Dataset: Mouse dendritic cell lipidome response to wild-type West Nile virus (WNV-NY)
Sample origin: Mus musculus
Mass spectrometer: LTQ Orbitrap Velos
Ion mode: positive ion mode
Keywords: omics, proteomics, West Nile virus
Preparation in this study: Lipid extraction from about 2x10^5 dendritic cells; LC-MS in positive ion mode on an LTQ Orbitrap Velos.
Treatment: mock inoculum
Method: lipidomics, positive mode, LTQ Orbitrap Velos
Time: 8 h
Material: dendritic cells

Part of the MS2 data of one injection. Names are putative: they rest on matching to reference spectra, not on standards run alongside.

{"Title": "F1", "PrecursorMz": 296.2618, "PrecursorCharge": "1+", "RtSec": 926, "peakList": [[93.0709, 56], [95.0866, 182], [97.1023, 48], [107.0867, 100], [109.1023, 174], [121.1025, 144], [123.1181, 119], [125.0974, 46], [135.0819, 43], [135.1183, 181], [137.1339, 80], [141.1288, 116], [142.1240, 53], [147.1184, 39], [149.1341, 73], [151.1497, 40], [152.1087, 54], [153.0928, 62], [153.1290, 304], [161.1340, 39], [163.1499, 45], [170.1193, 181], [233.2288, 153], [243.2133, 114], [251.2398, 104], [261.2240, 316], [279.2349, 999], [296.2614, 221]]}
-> Composition C18H34NO2+; not identified further. Confidence 0.98.
Peaks: 296.2614 = C18H34NO2+ (precursor); 279.2349 = C18H31O2+ loss of NH3; 261.2240 = C18H29O+ loss of H2O + NH3; 251.2398 = C17H31O+ loss of CH3NO; 243.2133 = C18H27+ loss of 2 H2O + NH3; 233.2288 = C17H29+ loss of CH5NO2; 170.1193 = C9H16NO2+ loss of C9H18; 163.1499 = C12H19+ loss of C6H15NO2; 153.1290 = C10H17O+ loss of C8H17NO; 153.0928 = C9H13O2+ loss of C9H21N; 152.1087 = C9H14NO+ loss of C9H20O; 151.1497 = C11H19+ loss of C7H15NO2; 149.1341 = C11H17+ loss of C7H17NO2; 142.1240 = C8H16NO+ loss of C10H18O; 141.1288 = C9H17O+ loss of C9H17NO; 137.1339 = C10H17+ loss of C8H17NO2; 135.1183 = C10H15+ loss of C8H19NO2; 135.0819 = C9H11O+ loss of C9H23NO; 125.0974 = C8H13O+ loss of C10H21NO; 123.1181 = C9H15+ loss of C9H19NO2; 121.1025 = C9H13+ loss of C9H21NO2; 109.1023 = C8H13+ loss of C10H21NO2; 107.0867 = C8H11+ loss of C10H23NO2; 97.1023 = C7H13+ loss of C11H21NO2; 95.0866 = C7H11+; 93.0709 = C7H9+

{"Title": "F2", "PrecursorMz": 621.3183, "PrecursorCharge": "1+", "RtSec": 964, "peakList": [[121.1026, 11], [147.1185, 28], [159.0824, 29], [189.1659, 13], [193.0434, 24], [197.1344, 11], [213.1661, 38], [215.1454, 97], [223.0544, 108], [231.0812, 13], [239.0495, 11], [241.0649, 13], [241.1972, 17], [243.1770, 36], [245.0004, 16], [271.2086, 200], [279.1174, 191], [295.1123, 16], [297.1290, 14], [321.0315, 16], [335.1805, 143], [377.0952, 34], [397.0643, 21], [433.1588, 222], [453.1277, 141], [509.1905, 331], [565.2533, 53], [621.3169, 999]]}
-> C33H51O7P2+; most likely C33H50O7P2 as [M+H]+. No structure assigned. Likely class: Benzene and substituted derivatives. Confidence 0.96.
Structure candidates for C33H50O7P2 [M+H]+, most likely first: CC(C)(C)c1ccc(OP2OCC3(CO2)COP(=O)(Oc2ccc(C(C)(C)C)cc2C(C)(C)C)OC3)c(C(C)(C)C)c1: 0.30; CC(C)(C)c1ccc(OP2(=O)OCC3(CO2)COP(=O)(c2ccc(C(C)(C)C)cc2C(C)(C)C)OC3)c(C(C)(C)C)c1 (in silico): 0.04; other: 0.66
Peaks: 621.3169 = C33H51O7P2+ (precursor); 565.2533 = C29H43O7P2+ loss of C4H8; 509.1905 = C25H35O7P2+ loss of C8H16; 453.1277 = C21H27O7P2+ loss of C12H24; 433.1588 = C19H31O7P2+ loss of C14H20; 397.0643 = C17H19O7P2+; 377.0952 = C15H23O7P2+; 271.2086 = C19H27O+; 243.1770 = C17H23O+; 241.1972 = C18H25+; 215.1454 = C15H19O+; 213.1661 = C16H21+; 189.1659 = C14H21+; 159.0824 = C11H11O+; 147.1185 = C11H15+

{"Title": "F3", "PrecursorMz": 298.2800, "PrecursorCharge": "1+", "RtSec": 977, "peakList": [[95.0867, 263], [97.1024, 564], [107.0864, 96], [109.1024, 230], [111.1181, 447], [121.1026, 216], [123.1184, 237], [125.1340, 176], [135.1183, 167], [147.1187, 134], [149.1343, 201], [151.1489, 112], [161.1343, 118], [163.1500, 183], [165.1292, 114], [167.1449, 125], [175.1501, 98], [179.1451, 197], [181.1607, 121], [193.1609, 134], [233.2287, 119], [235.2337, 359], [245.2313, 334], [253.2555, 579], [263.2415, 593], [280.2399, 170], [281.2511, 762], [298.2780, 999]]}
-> Composition C18H36NO2+; not identified further. Confidence 0.98.
Structure candidates for C18H35NO2 [M+H]+, most likely first: 10-oxooctadecanamide, CCCCCCCCC(=O)CCCCCCCCC(N)=O: 0.24; 8-(3-octyloxiran-2-yl)octanamide, CCCCCCCCC1OC1CCCCCCCC(N)=O: 0.08; other: 0.68
Peaks: 298.2780 = C18H36NO2+ (precursor); 281.2511 = C18H33O2+ loss of NH3; 263.2415 = C18H31O+ loss of H2O + NH3; 253.2555 = C17H33O+ loss of CH3NO; 245.2313 = C18H29+ loss of 2 H2O + NH3; 233.2287 = C17H29+ loss of CH7NO2; 181.1607 = C12H21O+ loss of C6H15NO; 167.1449 = C11H19O+ loss of C7H17NO; 163.1500 = C12H19+ loss of C6H17NO2; 161.1343 = C12H17+ loss of C6H19NO2; 151.1489 = C11H19+ loss of C7H17NO2; 149.1343 = C11H17+ loss of C7H19NO2; 147.1187 = C11H15+ loss of C7H21NO2; 135.1183 = C10H15+ loss of C8H21NO2; 125.1340 = C9H17+ loss of C9H19NO2; 123.1184 = C9H15+ loss of C9H21NO2; 121.1026 = C9H13+ loss of C9H23NO2; 111.1181 = C8H15+ loss of C10H21NO2; 109.1024 = C8H13+ loss of C10H23NO2; 107.0864 = C8H11+ loss of C10H25NO2; 97.1024 = C7H13+; 95.0867 = C7H11+

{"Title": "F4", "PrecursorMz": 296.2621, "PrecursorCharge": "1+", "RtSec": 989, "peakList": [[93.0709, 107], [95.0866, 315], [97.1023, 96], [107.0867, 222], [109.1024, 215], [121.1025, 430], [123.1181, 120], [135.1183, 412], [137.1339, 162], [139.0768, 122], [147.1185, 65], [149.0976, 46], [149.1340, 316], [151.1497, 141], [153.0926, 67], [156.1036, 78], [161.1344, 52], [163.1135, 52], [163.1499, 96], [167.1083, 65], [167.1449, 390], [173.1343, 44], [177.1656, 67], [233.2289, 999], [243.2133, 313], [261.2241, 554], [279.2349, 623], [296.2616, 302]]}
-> Composition C18H34NO2+; not identified further. Confidence 1.00.
Peaks: 296.2616 = C18H34NO2+ (precursor); 279.2349 = C18H31O2+ loss of NH3; 261.2241 = C18H29O+ loss of H2O + NH3; 243.2133 = C18H27+ loss of 2 H2O + NH3; 233.2289 = C17H29+ loss of CH5NO2; 177.1656 = C13H21+ loss of C5H13NO2; 167.1449 = C11H19O+ loss of C7H15NO; 167.1083 = C10H15O2+ loss of C8H19N; 163.1499 = C12H19+ loss of C6H15NO2; 161.1344 = C12H17+ loss of C6H17NO2; 156.1036 = C8H14NO2+ loss of C10H20; 153.0926 = C9H13O2+ loss of C9H21N; 151.1497 = C11H19+ loss of C7H15NO2; 149.1340 = C11H17+ loss of C7H17NO2; 149.0976 = C10H13O+ loss of C8H21NO; 147.1185 = C11H15+ loss of C7H19NO2; 139.0768 = C8H11O2+ loss of C10H23N; 137.1339 = C10H17+ loss of C8H17NO2; 135.1183 = C10H15+ loss of C8H19NO2; 123.1181 = C9H15+ loss of C9H19NO2; 121.1025 = C9H13+ loss of C9H21NO2; 109.1024 = C8H13+ loss of C10H21NO2; 107.0867 = C8H11+ loss of C10H23NO2; 97.1023 = C7H13+ loss of C11H21NO2; 95.0866 = C7H11+; 93.0709 = C7H9+

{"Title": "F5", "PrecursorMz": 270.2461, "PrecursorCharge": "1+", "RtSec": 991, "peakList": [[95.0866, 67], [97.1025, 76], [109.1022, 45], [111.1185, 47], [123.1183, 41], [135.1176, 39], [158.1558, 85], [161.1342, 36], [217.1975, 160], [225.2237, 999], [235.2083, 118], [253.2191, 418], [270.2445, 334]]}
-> Best ion formula, uncertain: C16H32NO2+. Confidence 0.78.
Peaks: 270.2445 = C16H32NO2+ (precursor); 253.2191 = C16H29O2+ loss of NH3; 235.2083 = C16H27O+ loss of H2O + NH3; 225.2237 = C15H29O+ loss of CH3NO; 217.1975 = C16H25+ loss of 2 H2O + NH3; 158.1558 = C9H20NO+ loss of C7H12O; 123.1183 = C9H15+ loss of C7H17NO2; 111.1185 = C8H15+ loss of C8H17NO2; 109.1022 = C8H13+ loss of C8H19NO2; 97.1025 = C7H13+ loss of C9H19NO2; 95.0866 = C7H11+ loss of C9H21NO2

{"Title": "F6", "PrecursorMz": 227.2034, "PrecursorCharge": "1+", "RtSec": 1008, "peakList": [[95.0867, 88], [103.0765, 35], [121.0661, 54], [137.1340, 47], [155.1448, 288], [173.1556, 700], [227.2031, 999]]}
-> Composition C14H27O2+; not identified further. Confidence 0.99.
Peaks: 227.2031 = C14H27O2+ (precursor); 173.1556 = C10H21O2+ loss of C4H6; 155.1448 = C10H19O+ loss of C4H8O; 137.1340 = C10H17+ loss of C4H10O2; 103.0765 = C5H11O2+ loss of C9H16; 95.0867 = C7H11+ loss of C7H16O2

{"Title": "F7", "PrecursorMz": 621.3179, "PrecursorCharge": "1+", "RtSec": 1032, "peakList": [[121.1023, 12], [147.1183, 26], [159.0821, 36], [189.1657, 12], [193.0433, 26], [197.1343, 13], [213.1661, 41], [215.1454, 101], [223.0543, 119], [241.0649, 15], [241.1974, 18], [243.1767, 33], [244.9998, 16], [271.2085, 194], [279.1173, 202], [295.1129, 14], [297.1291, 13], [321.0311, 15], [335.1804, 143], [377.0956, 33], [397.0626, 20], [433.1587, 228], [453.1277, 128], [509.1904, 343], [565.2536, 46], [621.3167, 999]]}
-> C33H51O7P2+; most likely C33H50O7P2 as [M+H]+. No structure assigned. Likely class: Benzene and substituted derivatives. Confidence 0.96.
Structure candidates for C33H50O7P2 [M+H]+, most likely first: CC(C)(C)c1ccc(OP2OCC3(CO2)COP(=O)(Oc2ccc(C(C)(C)C)cc2C(C)(C)C)OC3)c(C(C)(C)C)c1: 0.30; CC(C)(C)c1ccc(OP2(=O)OCC3(CO2)COP(=O)(c2ccc(C(C)(C)C)cc2C(C)(C)C)OC3)c(C(C)(C)C)c1 (in silico): 0.04; other: 0.66
Peaks: 621.3167 = C33H51O7P2+ (precursor); 565.2536 = C29H43O7P2+ loss of C4H8; 509.1904 = C25H35O7P2+ loss of C8H16; 453.1277 = C21H27O7P2+ loss of C12H24; 433.1587 = C19H31O7P2+ loss of C14H20; 397.0626 = C17H19O7P2+; 377.0956 = C15H23O7P2+; 321.0311 = C11H15O7P2+; 271.2085 = C19H27O+; 244.9998 = C5H11O7P2+; 243.1767 = C17H23O+; 241.1974 = C18H25+; 223.0543 = C11H12O3P+; 215.1454 = C15H19O+; 213.1661 = C16H21+; 159.0821 = C11H11O+; 147.1183 = C11H15+

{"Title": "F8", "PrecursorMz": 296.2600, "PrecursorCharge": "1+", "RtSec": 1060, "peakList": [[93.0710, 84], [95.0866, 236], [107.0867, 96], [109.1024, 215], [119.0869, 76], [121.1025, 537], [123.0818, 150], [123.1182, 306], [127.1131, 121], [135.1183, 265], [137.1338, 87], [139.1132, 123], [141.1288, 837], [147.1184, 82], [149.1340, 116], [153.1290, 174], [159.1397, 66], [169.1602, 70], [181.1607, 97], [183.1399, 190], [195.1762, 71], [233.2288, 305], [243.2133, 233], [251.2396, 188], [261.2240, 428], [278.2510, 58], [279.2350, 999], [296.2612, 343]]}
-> Composition C18H34NO2+; not identified further. Confidence 1.00.
Peaks: 296.2612 = C18H34NO2+ (precursor); 279.2350 = C18H31O2+ loss of NH3; 278.2510 = C18H32NO+ loss of H2O; 261.2240 = C18H29O+ loss of H2O + NH3; 251.2396 = C17H31O+ loss of CH3NO; 243.2133 = C18H27+ loss of 2 H2O + NH3; 233.2288 = C17H29+ loss of CH5NO2; 195.1762 = C13H23O+ loss of C5H11NO; 183.1399 = C11H19O2+ loss of C7H15N; 181.1607 = C12H21O+ loss of C6H13NO; 169.1602 = C11H21O+ loss of C7H13NO; 159.1397 = C9H19O2+ loss of C9H15N; 153.1290 = C10H17O+ loss of C8H17NO; 149.1340 = C11H17+ loss of C7H17NO2; 147.1184 = C11H15+ loss of C7H19NO2; 141.1288 = C9H17O+ loss of C9H17NO; 139.1132 = C9H15O+ loss of C9H19NO; 137.1338 = C10H17+ loss of C8H17NO2; 135.1183 = C10H15+ loss of C8H19NO2; 127.1131 = C8H15O+ loss of C10H19NO; 123.1182 = C9H15+ loss of C9H19NO2; 123.0818 = C8H11O+ loss of C10H23NO; 121.1025 = C9H13+ loss of C9H21NO2; 119.0869 = C9H11+ loss of C9H23NO2; 109.1024 = C8H13+ loss of C10H21NO2; 107.0867 = C8H11+ loss of C10H23NO2; 95.0866 = C7H11+; 93.0710 = C7H9+

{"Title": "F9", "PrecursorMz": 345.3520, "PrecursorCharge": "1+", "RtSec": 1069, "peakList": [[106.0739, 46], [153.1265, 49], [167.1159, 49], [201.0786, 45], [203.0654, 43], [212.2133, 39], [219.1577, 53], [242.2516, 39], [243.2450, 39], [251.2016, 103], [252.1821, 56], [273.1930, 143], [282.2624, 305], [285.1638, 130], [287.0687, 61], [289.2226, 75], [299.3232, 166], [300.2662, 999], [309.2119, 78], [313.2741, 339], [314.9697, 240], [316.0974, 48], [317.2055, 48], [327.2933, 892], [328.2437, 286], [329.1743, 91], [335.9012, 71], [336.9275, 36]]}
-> No confident match or formula.

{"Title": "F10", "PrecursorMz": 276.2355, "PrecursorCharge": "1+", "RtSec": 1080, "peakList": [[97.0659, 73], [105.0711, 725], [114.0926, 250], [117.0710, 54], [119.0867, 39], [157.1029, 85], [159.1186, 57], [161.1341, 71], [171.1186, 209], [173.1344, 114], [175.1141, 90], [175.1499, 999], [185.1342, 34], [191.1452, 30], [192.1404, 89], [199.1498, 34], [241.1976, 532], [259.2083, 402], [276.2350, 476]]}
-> C18H30NO+; most likely C18H29NO as [M+H]+. No structure assigned. Confidence 0.85.
Structure candidates for C18H29NO [M+H]+, most likely first: 6-(2-hexylphenyl)hexanamide, CCCCCCc1ccccc1CCCCCC(N)=O: 0.06; CCCCCCc1ccc(CCCCCC(N)=O)cc1 (in silico): 0.05; other: 0.89
Peaks: 276.2350 = C18H30NO+ (precursor); 259.2083 = C18H27O+ loss of NH3; 241.1976 = C18H25+ loss of H2O + NH3; 192.1404 = C12H18NO+ loss of C6H12; 175.1499 = C13H19+ loss of C5H11NO; 175.1141 = C12H15O+ loss of C6H15N; 173.1344 = C13H17+ loss of C5H13NO; 161.1341 = C12H17+ loss of C6H13NO; 159.1186 = C12H15+ loss of C6H15NO; 117.0710 = C9H9+ loss of C9H21NO; 114.0926 = C6H12NO+ loss of C12H18; 105.0711 = C8H9+ loss of C10H21NO; 97.0659 = C6H9O+ loss of C12H21N

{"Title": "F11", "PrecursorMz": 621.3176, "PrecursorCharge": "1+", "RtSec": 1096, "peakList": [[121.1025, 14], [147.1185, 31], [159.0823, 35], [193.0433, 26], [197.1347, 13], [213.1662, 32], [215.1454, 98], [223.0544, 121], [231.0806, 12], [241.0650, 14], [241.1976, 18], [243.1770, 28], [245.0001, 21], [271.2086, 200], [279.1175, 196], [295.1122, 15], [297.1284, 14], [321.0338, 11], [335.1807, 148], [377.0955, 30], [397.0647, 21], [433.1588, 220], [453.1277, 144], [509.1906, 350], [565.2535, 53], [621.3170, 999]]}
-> C33H51O7P2+; most likely C33H50O7P2 as [M+H]+. No structure assigned. Confidence 0.96.
Structure candidates for C33H50O7P2 [M+H]+, most likely first: CC(C)(C)c1ccc(OP2OCC3(CO2)COP(=O)(Oc2ccc(C(C)(C)C)cc2C(C)(C)C)OC3)c(C(C)(C)C)c1: 0.30; CC(C)(C)c1ccc(OP2(=O)OCC3(CO2)COP(=O)(c2ccc(C(C)(C)C)cc2C(C)(C)C)OC3)c(C(C)(C)C)c1 (in silico): 0.04; other: 0.66
Peaks: 621.3170 = C33H51O7P2+ (precursor); 565.2535 = C29H43O7P2+ loss of C4H8; 509.1906 = C25H35O7P2+ loss of C8H16; 453.1277 = C21H27O7P2+ loss of C12H24; 433.1588 = C19H31O7P2+ loss of C14H20; 397.0647 = C17H19O7P2+; 377.0955 = C15H23O7P2+; 271.2086 = C19H27O+; 243.1770 = C17H23O+; 241.1976 = C18H25+; 215.1454 = C15H19O+; 213.1662 = C16H21+; 159.0823 = C11H11O+; 147.1185 = C11H15+; 121.1025 = C9H13+

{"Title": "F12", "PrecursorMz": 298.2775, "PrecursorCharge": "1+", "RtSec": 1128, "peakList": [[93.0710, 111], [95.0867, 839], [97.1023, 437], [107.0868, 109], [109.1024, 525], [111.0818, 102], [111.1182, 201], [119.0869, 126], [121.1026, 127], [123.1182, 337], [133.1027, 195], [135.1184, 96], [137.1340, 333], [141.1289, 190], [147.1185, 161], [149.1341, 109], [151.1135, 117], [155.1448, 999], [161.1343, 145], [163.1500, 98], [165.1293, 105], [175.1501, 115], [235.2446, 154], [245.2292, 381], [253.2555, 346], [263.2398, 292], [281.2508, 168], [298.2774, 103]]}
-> Composition C18H36NO2+; not identified further. Likely class: Fatty Acyls. Confidence 1.00.
Peaks: 298.2774 = C18H36NO2+ (precursor); 281.2508 = C18H33O2+ loss of NH3; 263.2398 = C18H31O+ loss of H2O + NH3; 253.2555 = C17H33O+ loss of CH3NO; 245.2292 = C18H29+ loss of 2 H2O + NH3; 235.2446 = C17H31+ loss of CH5NO2; 163.1500 = C12H19+ loss of C6H17NO2; 161.1343 = C12H17+ loss of C6H19NO2; 155.1448 = C10H19O+ loss of C8H17NO; 151.1135 = C10H15O+ loss of C8H21NO; 149.1341 = C11H17+ loss of C7H19NO2; 147.1185 = C11H15+ loss of C7H21NO2; 141.1289 = C9H17O+ loss of C9H19NO; 137.1340 = C10H17+ loss of C8H19NO2; 135.1184 = C10H15+ loss of C8H21NO2; 133.1027 = C10H13+ loss of C8H23NO2; 123.1182 = C9H15+ loss of C9H21NO2; 121.1026 = C9H13+ loss of C9H23NO2; 119.0869 = C9H11+ loss of C9H25NO2; 111.1182 = C8H15+ loss of C10H21NO2; 111.0818 = C7H11O+ loss of C11H25NO; 109.1024 = C8H13+ loss of C10H23NO2; 107.0868 = C8H11+ loss of C10H25NO2; 97.1023 = C7H13+; 95.0867 = C7H11+; 93.0710 = C7H9+

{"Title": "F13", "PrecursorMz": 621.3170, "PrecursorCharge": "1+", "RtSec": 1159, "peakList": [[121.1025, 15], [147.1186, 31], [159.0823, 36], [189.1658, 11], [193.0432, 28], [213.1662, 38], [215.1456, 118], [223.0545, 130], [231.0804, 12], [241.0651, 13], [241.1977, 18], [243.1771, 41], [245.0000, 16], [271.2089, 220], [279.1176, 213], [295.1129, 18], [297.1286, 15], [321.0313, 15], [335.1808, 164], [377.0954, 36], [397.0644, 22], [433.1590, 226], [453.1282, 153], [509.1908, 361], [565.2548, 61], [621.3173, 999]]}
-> C33H51O7P2+; most likely C33H50O7P2 as [M+H]+. No structure assigned. Confidence 0.96.
Structure candidates for C33H50O7P2 [M+H]+, most likely first: CC(C)(C)c1ccc(OP2OCC3(CO2)COP(=O)(Oc2ccc(C(C)(C)C)cc2C(C)(C)C)OC3)c(C(C)(C)C)c1: 0.30; CC(C)(C)c1ccc(OP2(=O)OCC3(CO2)COP(=O)(c2ccc(C(C)(C)C)cc2C(C)(C)C)OC3)c(C(C)(C)C)c1 (in silico): 0.04; other: 0.66
Peaks: 621.3173 = C33H51O7P2+ (precursor); 565.2548 = C29H43O7P2+ loss of C4H8; 509.1908 = C25H35O7P2+ loss of C8H16; 453.1282 = C21H27O7P2+ loss of C12H24; 433.1590 = C19H31O7P2+ loss of C14H20; 397.0644 = C17H19O7P2+; 377.0954 = C15H23O7P2+; 271.2089 = C19H27O+; 243.1771 = C17H23O+; 241.1977 = C18H25+; 215.1456 = C15H19O+; 213.1662 = C16H21+; 159.0823 = C11H11O+; 147.1186 = C11H15+; 121.1025 = C9H13+

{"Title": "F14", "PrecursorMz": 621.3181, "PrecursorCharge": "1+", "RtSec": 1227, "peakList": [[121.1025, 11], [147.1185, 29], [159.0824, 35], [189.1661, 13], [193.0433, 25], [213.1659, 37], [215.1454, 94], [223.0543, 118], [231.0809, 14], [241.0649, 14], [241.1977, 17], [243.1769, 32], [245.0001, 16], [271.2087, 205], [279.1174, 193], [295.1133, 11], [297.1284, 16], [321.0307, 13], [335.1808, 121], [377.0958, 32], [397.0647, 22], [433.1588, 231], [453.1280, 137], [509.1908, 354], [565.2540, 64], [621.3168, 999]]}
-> C33H51O7P2+; most likely C33H50O7P2 as [M+H]+. No structure assigned. Confidence 0.96.
Structure candidates for C33H50O7P2 [M+H]+, most likely first: CC(C)(C)c1ccc(OP2OCC3(CO2)COP(=O)(Oc2ccc(C(C)(C)C)cc2C(C)(C)C)OC3)c(C(C)(C)C)c1: 0.30; CC(C)(C)c1ccc(OP2(=O)OCC3(CO2)COP(=O)(c2ccc(C(C)(C)C)cc2C(C)(C)C)OC3)c(C(C)(C)C)c1 (in silico): 0.04; other: 0.66
Peaks: 621.3168 = C33H51O7P2+ (precursor); 565.2540 = C29H43O7P2+ loss of C4H8; 509.1908 = C25H35O7P2+ loss of C8H16; 453.1280 = C21H27O7P2+ loss of C12H24; 433.1588 = C19H31O7P2+ loss of C14H20; 397.0647 = C17H19O7P2+; 377.0958 = C15H23O7P2+; 271.2087 = C19H27O+; 243.1769 = C17H23O+; 241.1977 = C18H25+; 223.0543 = C11H12O3P+; 215.1454 = C15H19O+; 213.1659 = C16H21+; 159.0824 = C11H11O+; 147.1185 = C11H15+

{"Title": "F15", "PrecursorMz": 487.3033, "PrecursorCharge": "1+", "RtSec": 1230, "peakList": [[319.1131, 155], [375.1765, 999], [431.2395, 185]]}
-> C29H44O4P+; most likely C29H43O4P as [M+H]+. No structure assigned. Confidence 0.92.
Structure candidates for C29H43O4P [M+H]+, most likely first: CC(C)(C)c1cc2c(c(C(C)(C)C)c1)OP(=O)(O)Oc1c(cc(C(C)(C)C)cc1C(C)(C)C)C2: 0.53; CC(C)(C)c1ccc2c(C(C)(C)C)c1Cc1c(C(C)(C)C)ccc(c1C(C)(C)C)OP(=O)(O)O2: 0.04; COP1(=O)Oc2c(cc(C(C)(C)C)cc2C(C)(C)C)-c2cc(C(C)(C)C)cc(C(C)(C)C)c2O1: 0.04; CC(C)(C)c1cc2c(c(C(C)(C)C)c1)Cc1c(cc(C(C)(C)C)cc1C(C)(C)C)OP(=O)(O)O2: 0.04; other: 0.35
Peaks: 431.2395 = C25H36O4P+ loss of C4H8; 375.1765 = C21H28O4P+ loss of C8H16; 319.1131 = C17H20O4P+ loss of C12H24

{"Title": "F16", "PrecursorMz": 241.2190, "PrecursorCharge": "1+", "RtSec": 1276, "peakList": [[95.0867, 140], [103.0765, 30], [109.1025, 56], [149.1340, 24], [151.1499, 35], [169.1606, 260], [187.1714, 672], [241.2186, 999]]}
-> Composition C15H29O2+; not identified further. Confidence 0.99.
Peaks: 241.2186 = C15H29O2+ (precursor); 187.1714 = C11H23O2+ loss of C4H6; 169.1606 = C11H21O+ loss of C4H8O; 151.1499 = C11H19+ loss of C4H10O2; 109.1025 = C8H13+ loss of C7H16O2; 103.0765 = C5H11O2+ loss of C10H18; 95.0867 = C7H11+ loss of C8H18O2

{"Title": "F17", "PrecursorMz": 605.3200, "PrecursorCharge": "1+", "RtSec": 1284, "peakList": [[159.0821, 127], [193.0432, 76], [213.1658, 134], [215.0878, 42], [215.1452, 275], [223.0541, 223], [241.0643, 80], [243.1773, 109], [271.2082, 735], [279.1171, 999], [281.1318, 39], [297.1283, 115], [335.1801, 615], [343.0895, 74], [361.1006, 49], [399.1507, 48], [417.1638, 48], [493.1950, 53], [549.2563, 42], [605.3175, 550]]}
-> Level 2: Bis (2,4-di-tert-butylphenyl) pentaerythritol diphosphite | C33H50O6P2 | [M+H]+ | CC(C)(C)c1ccc(OP2OCC3(CO2)COP(Oc2ccc(C(C)(C)C)cc2C(C)(C)C)OC3)c(C(C)(C)C)c1 No standard was run, so an isomer is possible.
Peaks: 605.3175 = C33H51O6P2+ (precursor); 271.2082 = C19H27O+; 243.1773 = C17H23O+; 215.1452 = C15H19O+; 213.1658 = C16H21+; 159.0821 = C11H11O+

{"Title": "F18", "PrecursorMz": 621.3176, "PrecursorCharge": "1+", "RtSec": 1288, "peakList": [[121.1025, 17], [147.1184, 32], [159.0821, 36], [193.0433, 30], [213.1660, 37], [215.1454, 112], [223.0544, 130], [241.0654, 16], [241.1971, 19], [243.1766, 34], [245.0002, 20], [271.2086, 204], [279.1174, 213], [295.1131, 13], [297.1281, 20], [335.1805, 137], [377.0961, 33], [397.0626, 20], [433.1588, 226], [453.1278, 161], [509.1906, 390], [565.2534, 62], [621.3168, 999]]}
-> C33H51O7P2+; most likely C33H50O7P2 as [M+H]+. No structure assigned. Confidence 0.96.
Structure candidates for C33H50O7P2 [M+H]+, most likely first: CC(C)(C)c1ccc(OP2OCC3(CO2)COP(=O)(Oc2ccc(C(C)(C)C)cc2C(C)(C)C)OC3)c(C(C)(C)C)c1: 0.30; CC(C)(C)c1ccc(OP2(=O)OCC3(CO2)COP(=O)(c2ccc(C(C)(C)C)cc2C(C)(C)C)OC3)c(C(C)(C)C)c1 (in silico): 0.04; other: 0.66
Peaks: 621.3168 = C33H51O7P2+ (precursor); 565.2534 = C29H43O7P2+ loss of C4H8; 509.1906 = C25H35O7P2+ loss of C8H16; 453.1278 = C21H27O7P2+ loss of C12H24; 433.1588 = C19H31O7P2+ loss of C14H20; 397.0626 = C17H19O7P2+; 377.0961 = C15H23O7P2+; 271.2086 = C19H27O+; 243.1766 = C17H23O+; 241.1971 = C18H25+; 215.1454 = C15H19O+; 213.1660 = C16H21+; 159.0821 = C11H11O+; 147.1184 = C11H15+; 121.1025 = C9H13+

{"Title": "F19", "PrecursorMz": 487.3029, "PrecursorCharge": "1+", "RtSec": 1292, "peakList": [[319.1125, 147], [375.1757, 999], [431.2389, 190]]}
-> C29H44O4P+; most likely C29H43O4P as [M+H]+. No structure assigned. Confidence 0.92.
Structure candidates for C29H43O4P [M+H]+, most likely first: CC(C)(C)c1cc2c(c(C(C)(C)C)c1)OP(=O)(O)Oc1c(cc(C(C)(C)C)cc1C(C)(C)C)C2: 0.53; CC(C)(C)c1ccc2c(C(C)(C)C)c1Cc1c(C(C)(C)C)ccc(c1C(C)(C)C)OP(=O)(O)O2: 0.04; COP1(=O)Oc2c(cc(C(C)(C)C)cc2C(C)(C)C)-c2cc(C(C)(C)C)cc(C(C)(C)C)c2O1: 0.04; CC(C)(C)c1cc2c(c(C(C)(C)C)c1)Cc1c(cc(C(C)(C)C)cc1C(C)(C)C)OP(=O)(O)O2: 0.04; other: 0.35
Peaks: 431.2389 = C25H36O4P+ loss of C4H8; 375.1757 = C21H28O4P+ loss of C8H16; 319.1125 = C17H20O4P+ loss of C12H24

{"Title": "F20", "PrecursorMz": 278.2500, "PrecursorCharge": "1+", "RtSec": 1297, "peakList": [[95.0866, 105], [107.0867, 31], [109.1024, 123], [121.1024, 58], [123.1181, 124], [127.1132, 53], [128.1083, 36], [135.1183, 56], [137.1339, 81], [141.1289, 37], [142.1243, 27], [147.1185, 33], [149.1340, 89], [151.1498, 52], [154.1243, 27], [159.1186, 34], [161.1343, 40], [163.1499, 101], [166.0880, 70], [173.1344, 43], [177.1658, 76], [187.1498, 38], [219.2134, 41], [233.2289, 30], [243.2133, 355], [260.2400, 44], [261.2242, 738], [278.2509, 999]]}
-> Composition C18H32NO+; not identified further. Confidence 0.98.
Peaks: 278.2509 = C18H32NO+ (precursor); 261.2242 = C18H29O+ loss of NH3; 260.2400 = C18H30N+ loss of H2O; 243.2133 = C18H27+ loss of H2O + NH3; 233.2289 = C17H29+ loss of CH3NO; 219.2134 = C16H27+ loss of C2H5NO; 177.1658 = C13H21+ loss of C5H11NO; 163.1499 = C12H19+ loss of C6H13NO; 161.1343 = C12H17+ loss of C6H15NO; 151.1498 = C11H19+ loss of C7H13NO; 149.1340 = C11H17+ loss of C7H15NO; 147.1185 = C11H15+ loss of C7H17NO; 141.1289 = C9H17O+ loss of C9H15N; 137.1339 = C10H17+ loss of C8H15NO; 135.1183 = C10H15+ loss of C8H17NO; 128.1083 = C7H14NO+ loss of C11H18; 127.1132 = C8H15O+ loss of C10H17N; 123.1181 = C9H15+ loss of C9H17NO; 121.1024 = C9H13+ loss of C9H19NO; 109.1024 = C8H13+ loss of C10H19NO; 107.0867 = C8H11+ loss of C10H21NO; 95.0866 = C7H11+ loss of C11H21NO
